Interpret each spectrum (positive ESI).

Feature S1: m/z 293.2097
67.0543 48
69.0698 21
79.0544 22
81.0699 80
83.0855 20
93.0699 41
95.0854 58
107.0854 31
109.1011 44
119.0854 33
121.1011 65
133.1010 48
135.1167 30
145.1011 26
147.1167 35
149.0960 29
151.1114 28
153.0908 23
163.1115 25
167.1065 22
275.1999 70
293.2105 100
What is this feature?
Ion formula C18H29O3+; adduct and structure open. Confidence 1.00. It comes off at 4.7 min.
Peaks:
- 293.2105 precursor
- 275.1999 C18H27O2+
- 167.1065 C10H15O2+
- 163.1115 C11H15O+
- 153.0908 C9H13O2+
- 151.1114 C10H15O+
- 149.0960 C10H13O+
- 147.1167 C11H15+
- 145.1011 C11H13+
- 135.1167 C10H15+
- 133.1010 C10H13+
- 121.1011 C9H13+
- 119.0854 C9H11+
- 109.1011 C8H13+
- 107.0854 C8H11+
- 95.0854 C7H11+
- 93.0699 C7H9+
- 83.0855 C6H11+
- 81.0699 C6H9+
- 79.0544 C6H7+
- 69.0698 C5H9+
- 67.0543 C5H7+

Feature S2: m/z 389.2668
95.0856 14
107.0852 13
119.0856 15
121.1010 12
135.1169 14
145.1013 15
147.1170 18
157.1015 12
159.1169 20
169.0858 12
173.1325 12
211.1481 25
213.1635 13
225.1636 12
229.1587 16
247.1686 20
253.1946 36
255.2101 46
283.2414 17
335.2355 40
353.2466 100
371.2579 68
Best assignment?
Ion formula C24H37O4+; adduct and structure open. Likely class: Steroids and steroid derivatives. Confidence 1.00. It comes off at 4.8 min.
Peaks:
- 371.2579 C24H35O3+
- 353.2466 C24H33O2+
- 335.2355 C24H31O+
- 283.2414 C21H31+
- 255.2101 C19H27+
- 253.1946 C19H25+
- 247.1686 C16H23O2+
- 229.1587 C16H21O+
- 225.1636 C17H21+
- 213.1635 C16H21+
- 211.1481 C16H19+
- 173.1325 C13H17+
- 169.0858 C9H13O3+
- 159.1169 C12H15+
- 157.1015 C12H13+
- 147.1170 C11H15+
- 145.1013 C11H13+
- 135.1169 C10H15+
- 121.1010 C9H13+
- 119.0856 C9H11+
- 107.0852 C8H11+
- 95.0856 C7H11+

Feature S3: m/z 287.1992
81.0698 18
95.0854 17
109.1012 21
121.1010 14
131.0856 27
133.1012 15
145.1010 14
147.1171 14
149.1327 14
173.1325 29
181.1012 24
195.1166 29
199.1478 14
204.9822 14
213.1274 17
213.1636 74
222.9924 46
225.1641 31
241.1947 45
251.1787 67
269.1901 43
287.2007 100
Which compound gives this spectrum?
Ion formula C19H27O2+; adduct and structure open. Confidence 1.00. It comes off at 4.7 min.
Peaks:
- 287.2007 precursor
- 269.1901 C19H25O+
- 251.1787 C19H23+
- 241.1947 C18H25+
- 225.1641 C17H21+
- 213.1636 C16H21+
- 213.1274 C15H17O+
- 199.1478 C15H19+
- 173.1325 C13H17+
- 149.1327 C11H17+
- 147.1171 C11H15+
- 145.1010 C11H13+
- 133.1012 C10H13+
- 131.0856 C10H11+
- 121.1010 C9H13+
- 109.1012 C8H13+
- 95.0854 C7H11+
- 81.0698 C6H9+

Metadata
Organism: Nasua nasua
Instrument: Q Exactive
Preparation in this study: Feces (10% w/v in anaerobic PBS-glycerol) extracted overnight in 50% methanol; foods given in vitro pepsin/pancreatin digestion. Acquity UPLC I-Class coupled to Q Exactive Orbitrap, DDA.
Extract: 50% methanol
Method: LC-MS/MS, Q Exactive, DDA
Material: feces
Data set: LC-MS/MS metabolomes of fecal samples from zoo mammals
Tags: Feces
